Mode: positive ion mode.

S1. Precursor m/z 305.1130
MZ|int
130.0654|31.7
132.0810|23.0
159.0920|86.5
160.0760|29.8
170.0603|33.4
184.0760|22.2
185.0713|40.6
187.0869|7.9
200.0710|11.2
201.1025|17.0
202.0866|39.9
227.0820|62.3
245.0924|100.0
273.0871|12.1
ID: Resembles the [M+H]+ spectrum of 3-hydroxybutyroyl tryptophan (CC(O)CC(=O)NC(Cc1c[nH]c2ccccc12)C(=O)O, m/z 291.1339); the precursor differs by +O -H2. Formula C15H16N2O5, [M+H]+. The scaffold is a hypothesis. Eluted at 608 s.
Peaks:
- 273.0871 C14H13N2O4+ (loss of CH4O)
- 245.0924 C13H13N2O3+ (loss of C2H4O2)
- 202.0866 C12H12NO2+
- 201.1025 C12H13N2O+
- 185.0713 C11H9N2O+
- 184.0760 C12H10NO+
- 170.0603 C11H8NO+
- 160.0760 C10H10NO+
- 159.0920 C10H11N2+
- 132.0810 C9H10N+
- 130.0654 C9H8N+

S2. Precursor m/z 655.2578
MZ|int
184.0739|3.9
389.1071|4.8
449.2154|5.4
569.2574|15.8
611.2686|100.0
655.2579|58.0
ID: Likely formula C29H44O15 ([M+Na]+, ion C29H44NaO15+). Eluted at 621 s.
Peaks:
- 655.2579 C29H44NaO15+ precursor
- 611.2686 C28H44NaO13+ (loss of CO2)
- 569.2574 C26H42NaO12+ (loss of C3H2O3)

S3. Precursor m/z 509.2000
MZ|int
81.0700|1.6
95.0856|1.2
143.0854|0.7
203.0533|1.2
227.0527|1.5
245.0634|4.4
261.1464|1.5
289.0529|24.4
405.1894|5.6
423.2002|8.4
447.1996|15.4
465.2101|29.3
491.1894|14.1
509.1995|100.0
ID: Likely formula C23H34O11 ([M+Na]+, ion C23H34NaO11+). Eluted at 609 s.
Peaks:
- 509.1995 C23H34NaO11+ precursor
- 491.1894 C23H32NaO10+ (loss of H2O)
- 465.2101 C22H34NaO9+ (loss of CO2)
- 447.1996 C22H32NaO8+ (loss of CH2O3)
- 423.2002 C20H32NaO8+ (loss of C3H2O3)
- 289.0529 C9H14NaO9+
- 261.1464 C14H22NaO3+
- 245.0634 C8H14NaO7+
- 227.0527 C8H12NaO6+
- 203.0533 C6H12NaO6+
- 95.0856 C7H11+
- 81.0700 C6H9+

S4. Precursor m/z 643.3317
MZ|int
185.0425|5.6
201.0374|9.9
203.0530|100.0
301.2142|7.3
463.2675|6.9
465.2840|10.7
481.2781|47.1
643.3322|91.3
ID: Likely formula C30H52O13 ([M+Na]+, ion C30H52NaO13+). Eluted at 589 s.
Ranked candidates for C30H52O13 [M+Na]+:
- 0.17 CCCCCC=CCC=CCCCCCCCC(=O)OC1(OC2(CO)OC(CO)C(O)C2O)OC(CO)C(O)C(O)C1O
- 0.83 not listed
Peaks:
- 643.3322 C30H52NaO13+ precursor
- 481.2781 C24H42NaO8+
- 463.2675 C24H40NaO7+
- 301.2142 C18H30NaO2+
- 203.0530 C6H12NaO6+
- 201.0374 C6H10NaO6+
- 185.0425 C6H10NaO5+

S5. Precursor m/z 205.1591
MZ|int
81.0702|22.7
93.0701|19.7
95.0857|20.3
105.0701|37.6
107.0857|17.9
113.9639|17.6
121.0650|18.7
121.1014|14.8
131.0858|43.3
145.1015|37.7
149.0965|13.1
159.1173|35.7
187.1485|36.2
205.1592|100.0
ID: Ion formula C14H21O+; adduct and structure open. Eluted at 580 s.
Peaks:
- 205.1592 C14H21O+ precursor
- 187.1485 C14H19+ (loss of H2O)
- 159.1173 C12H15+ (loss of C2H6O)
- 149.0965 C10H13O+ (loss of C4H8)
- 145.1015 C11H13+ (loss of C3H8O)
- 131.0858 C10H11+ (loss of C4H10O)
- 121.1014 C9H13+ (loss of C5H8O)
- 121.0650 C8H9O+ (loss of C6H12)
- 107.0857 C8H11+ (loss of C6H10O)
- 105.0701 C8H9+
- 95.0857 C7H11+
- 93.0701 C7H9+
- 81.0702 C6H9+

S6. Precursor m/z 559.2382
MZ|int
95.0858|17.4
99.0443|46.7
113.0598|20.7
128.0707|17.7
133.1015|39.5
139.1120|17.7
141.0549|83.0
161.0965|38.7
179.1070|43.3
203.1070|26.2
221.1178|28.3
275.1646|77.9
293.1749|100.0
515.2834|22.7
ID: Ion formula C26H39O13+; adduct and structure open. Eluted at 574 s.
Peaks:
- 293.1749 C17H25O4+
- 275.1646 C17H23O3+
- 221.1178 C13H17O3+
- 203.1070 C13H15O2+
- 179.1070 C11H15O2+
- 161.0965 C11H13O+
- 141.0549 C7H9O3+
- 139.1120 C9H15O+
- 133.1015 C10H13+
- 113.0598 C6H9O2+
- 99.0443 C5H7O2+
- 95.0858 C7H11+

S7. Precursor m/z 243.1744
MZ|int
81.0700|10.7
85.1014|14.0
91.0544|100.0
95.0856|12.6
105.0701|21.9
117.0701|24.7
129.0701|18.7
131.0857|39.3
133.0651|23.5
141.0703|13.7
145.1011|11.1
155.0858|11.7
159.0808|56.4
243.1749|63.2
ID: Ion formula C17H23O+; adduct and structure open. Eluted at 619 s.
Peaks:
- 243.1749 C17H23O+ precursor
- 159.0808 C11H11O+ (loss of C6H12)
- 155.0858 C12H11+ (loss of C5H12O)
- 145.1011 C11H13+ (loss of C6H10O)
- 141.0703 C11H9+
- 133.0651 C9H9O+
- 131.0857 C10H11+
- 129.0701 C10H9+
- 117.0701 C9H9+
- 105.0701 C8H9+
- 95.0856 C7H11+
- 91.0544 C7H7+
- 85.1014 C6H13+
- 81.0700 C6H9+

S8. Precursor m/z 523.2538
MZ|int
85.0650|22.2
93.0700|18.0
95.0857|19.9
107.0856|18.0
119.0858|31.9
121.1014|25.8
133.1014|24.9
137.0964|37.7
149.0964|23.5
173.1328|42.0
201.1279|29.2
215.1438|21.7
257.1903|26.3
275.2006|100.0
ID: Ion formula C27H39O10+; adduct and structure open. Eluted at 624 s.
Peaks:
- 275.2006 C18H27O2+
- 257.1903 C18H25O+
- 215.1438 C15H19O+
- 201.1279 C14H17O+
- 173.1328 C13H17+
- 149.0964 C10H13O+
- 137.0964 C9H13O+
- 133.1014 C10H13+
- 121.1014 C9H13+
- 119.0858 C9H11+
- 107.0856 C8H11+
- 95.0857 C7H11+
- 93.0700 C7H9+
- 85.0650 C5H9O+

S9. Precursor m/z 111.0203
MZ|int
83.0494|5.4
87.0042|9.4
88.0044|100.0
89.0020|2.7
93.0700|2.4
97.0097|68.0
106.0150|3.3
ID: Unknown. Eluted at 603 s.

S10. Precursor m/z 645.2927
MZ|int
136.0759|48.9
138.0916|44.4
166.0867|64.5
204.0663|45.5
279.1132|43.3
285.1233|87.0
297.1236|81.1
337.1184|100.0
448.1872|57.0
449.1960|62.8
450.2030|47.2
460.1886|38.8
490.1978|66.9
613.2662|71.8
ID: Likely formula C35H40N4O8 ([M+H]+, ion C35H41N4O8+). Likely class: Tetrapyrroles and derivatives. Eluted at 592 s.
Ranked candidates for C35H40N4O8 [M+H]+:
- 0.30 C=CC1=C(C)C(Cc2[nH]c(C3c4[nH]c(Cc5[nH]c(C=O)c(C)c5CCO)c(C)c4C(=O)C3C(=O)OC)c(CCC(=O)O)c2C)NC1=O
- 0.70 not listed
Peaks:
- 613.2662 C34H37N4O7+ (loss of CH4O)
- 490.1978 C27H28N3O6+
- 460.1886 C26H26N3O5+
- 450.2030 C25H28N3O5+
- 448.1872 C25H26N3O5+
- 337.1184 C19H17N2O4+
- 297.1236 C17H17N2O3+
- 285.1233 C16H17N2O3+
- 279.1132 C17H15N2O2+
- 204.0663 C11H10NO3+
- 166.0867 C9H12NO2+
- 138.0916 C8H12NO+
- 136.0759 C8H10NO+

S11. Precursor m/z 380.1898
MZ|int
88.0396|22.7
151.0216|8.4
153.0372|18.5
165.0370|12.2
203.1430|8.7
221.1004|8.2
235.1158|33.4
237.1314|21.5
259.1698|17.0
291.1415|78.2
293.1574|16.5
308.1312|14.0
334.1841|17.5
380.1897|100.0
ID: Likely formula C20H29NO4S ([M+H]+, ion C20H30NO4S+). Eluted at 575 s.
Peaks:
- 380.1897 C20H30NO4S+ precursor
- 334.1841 C19H28NO2S+ (loss of CH2O2)
- 308.1312 C16H22NO3S+ (loss of C4H8O)
- 293.1574 C17H25O2S+ (loss of C3H5NO2)
- 291.1415 C17H23O2S+ (loss of C3H7NO2)
- 259.1698 C17H23O2+
- 237.1314 C14H21OS+
- 235.1158 C14H19OS+
- 221.1004 C13H17OS+
- 203.1430 C14H19O+
- 165.0370 C9H9OS+
- 153.0372 C8H9OS+
- 151.0216 C8H7OS+
- 88.0396 C3H6NO2+

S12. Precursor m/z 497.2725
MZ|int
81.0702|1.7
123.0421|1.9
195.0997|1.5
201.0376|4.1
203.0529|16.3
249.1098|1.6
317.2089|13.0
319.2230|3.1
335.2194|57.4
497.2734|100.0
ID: Likely formula C24H42O9 ([M+Na]+, ion C24H42NaO9+). Eluted at 600 s.
Peaks:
- 497.2734 C24H42NaO9+ precursor
- 335.2194 C18H32NaO4+
- 317.2089 C18H30NaO3+
- 203.0529 C6H12NaO6+
- 201.0376 C6H10NaO6+

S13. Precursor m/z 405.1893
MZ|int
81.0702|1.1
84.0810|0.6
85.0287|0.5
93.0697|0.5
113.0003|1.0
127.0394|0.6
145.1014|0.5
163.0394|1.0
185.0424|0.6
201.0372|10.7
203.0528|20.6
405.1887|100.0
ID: Likely formula C20H30O7 ([M+Na]+, ion C20H30NaO7+). Eluted at 585 s.
Ranked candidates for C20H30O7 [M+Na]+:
- 0.21 C=C(C)C1C=C2C(=CC(OC3OC(CO)C(O)C(O)C3O)C(O)C2C)CC1
- 0.79 not listed
Peaks:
- 405.1887 C20H30NaO7+ precursor
- 203.0528 C6H12NaO6+
- 201.0372 C6H10NaO6+
- 163.0394 C9H7O3+
- 81.0702 C6H9+

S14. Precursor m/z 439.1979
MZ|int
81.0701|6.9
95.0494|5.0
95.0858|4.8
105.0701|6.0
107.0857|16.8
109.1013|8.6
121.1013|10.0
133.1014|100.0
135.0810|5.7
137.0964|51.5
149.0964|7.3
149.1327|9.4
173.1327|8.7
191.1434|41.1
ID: Ion formula C22H31O9+; adduct and structure open. Eluted at 583 s.
Peaks:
- 191.1434 C13H19O+
- 173.1327 C13H17+
- 149.1327 C11H17+
- 149.0964 C10H13O+
- 137.0964 C9H13O+
- 135.0810 C9H11O+
- 133.1014 C10H13+
- 121.1013 C9H13+
- 109.1013 C8H13+
- 107.0857 C8H11+
- 105.0701 C8H9+
- 95.0858 C7H11+
- 95.0494 C6H7O+
- 81.0701 C6H9+

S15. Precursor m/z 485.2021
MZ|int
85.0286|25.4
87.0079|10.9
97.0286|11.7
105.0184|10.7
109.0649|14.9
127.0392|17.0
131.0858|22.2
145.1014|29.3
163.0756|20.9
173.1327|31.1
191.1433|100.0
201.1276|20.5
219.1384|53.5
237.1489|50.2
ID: Likely formula C23H32O11 ([M+H]+, ion C23H33O11+). Eluted at 618 s.
Peaks:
- 237.1489 C14H21O3+
- 219.1384 C14H19O2+
- 201.1276 C14H17O+
- 191.1433 C13H19O+
- 173.1327 C13H17+
- 163.0756 C10H11O2+
- 145.1014 C11H13+
- 131.0858 C10H11+
- 127.0392 C6H7O3+
- 109.0649 C7H9O+
- 105.0184 C3H5O4+
- 97.0286 C5H5O2+
- 87.0079 C3H3O3+
- 85.0286 C4H5O2+

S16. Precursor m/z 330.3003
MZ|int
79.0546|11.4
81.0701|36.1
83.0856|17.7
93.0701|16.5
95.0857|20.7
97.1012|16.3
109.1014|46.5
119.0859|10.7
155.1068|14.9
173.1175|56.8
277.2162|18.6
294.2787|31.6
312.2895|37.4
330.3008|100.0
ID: Ion formula probably C19H40NO3+. Eluted at 594 s.
Peaks:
- 330.3008 C19H40NO3+ precursor
- 312.2895 C19H38NO2+ (loss of H2O)
- 294.2787 C19H36NO+ (loss of 2 H2O)
- 173.1175 C9H17O3+
- 155.1068 C9H15O2+
- 119.0859 C9H11+
- 109.1014 C8H13+
- 97.1012 C7H13+
- 95.0857 C7H11+
- 93.0701 C7H9+
- 83.0856 C6H11+
- 81.0701 C6H9+
- 79.0546 C6H7+

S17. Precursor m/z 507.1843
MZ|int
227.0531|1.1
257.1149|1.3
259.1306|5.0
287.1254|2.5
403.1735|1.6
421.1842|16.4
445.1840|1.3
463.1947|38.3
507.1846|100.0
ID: Likely formula C23H32O11 ([M+Na]+, ion C23H32NaO11+). Eluted at 616 s.
Peaks:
- 507.1846 C23H32NaO11+ precursor
- 463.1947 C22H32NaO9+ (loss of CO2)
- 421.1842 C20H30NaO8+ (loss of C3H2O3)
- 403.1735 C20H28NaO7+
- 287.1254 C15H20NaO4+
- 259.1306 C14H20NaO3+

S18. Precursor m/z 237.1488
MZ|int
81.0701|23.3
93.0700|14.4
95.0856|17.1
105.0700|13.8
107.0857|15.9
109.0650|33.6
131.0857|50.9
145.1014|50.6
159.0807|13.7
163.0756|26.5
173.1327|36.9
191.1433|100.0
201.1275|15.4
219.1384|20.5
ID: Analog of parthenolide (C=C1C(=O)OC2C1CCC(C)=CCCC1(C)OC21); mass difference -12.0000, -C. That gives C14H20O3 ([M+H]+). The formula is firmer than the structure. Co-elutes with S15, which gives this ion as a fragment: possibly formed in the source. Eluted at 617 s.
Peaks:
- 219.1384 C14H19O2+ (loss of H2O)
- 201.1275 C14H17O+ (loss of 2 H2O)
- 191.1433 C13H19O+ (loss of CH2O2)
- 173.1327 C13H17+ (loss of CH2O2 + H2O)
- 163.0756 C10H11O2+ (loss of C4H10O)
- 159.0807 C11H11O+ (loss of C3H10O2)
- 145.1014 C11H13+ (loss of C3H8O3)
- 131.0857 C10H11+
- 109.0650 C7H9O+
- 107.0857 C8H11+
- 105.0700 C8H9+
- 95.0856 C7H11+
- 93.0700 C7H9+
- 81.0701 C6H9+

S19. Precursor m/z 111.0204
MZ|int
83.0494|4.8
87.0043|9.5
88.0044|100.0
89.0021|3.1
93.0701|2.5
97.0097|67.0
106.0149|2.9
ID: No confident match or formula. Eluted at 632 s.

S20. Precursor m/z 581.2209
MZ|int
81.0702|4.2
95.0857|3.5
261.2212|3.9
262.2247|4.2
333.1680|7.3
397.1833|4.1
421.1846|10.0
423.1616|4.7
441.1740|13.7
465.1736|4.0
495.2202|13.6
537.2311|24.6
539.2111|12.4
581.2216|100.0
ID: Likely formula C26H38O13 ([M+Na]+, ion C26H38NaO13+). Eluted at 638 s.
Peaks:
- 581.2216 C26H38NaO13+ precursor
- 539.2111 C24H36NaO12+ (loss of C2H2O)
- 537.2311 C25H38NaO11+ (loss of CO2)
- 495.2202 C23H36NaO10+ (loss of C3H2O3)
- 465.1736 C21H30NaO10+
- 423.1616 C19H28NaO9+
- 397.1833 C18H30NaO8+
- 333.1680 C17H26NaO5+
- 261.2212 C18H29O+
- 95.0857 C7H11+
- 81.0702 C6H9+

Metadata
Sample origin: Solanum lycopersicum
Acquired on: Q Exactive
Study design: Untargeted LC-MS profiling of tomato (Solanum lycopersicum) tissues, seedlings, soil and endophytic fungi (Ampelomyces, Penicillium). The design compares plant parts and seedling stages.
Extract: methanol-water (1:1)
Method: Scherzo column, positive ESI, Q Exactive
Material: Mesocarp
Project: Tomato Endophyte Positive Mode
Tags: Tomato, Endophyte
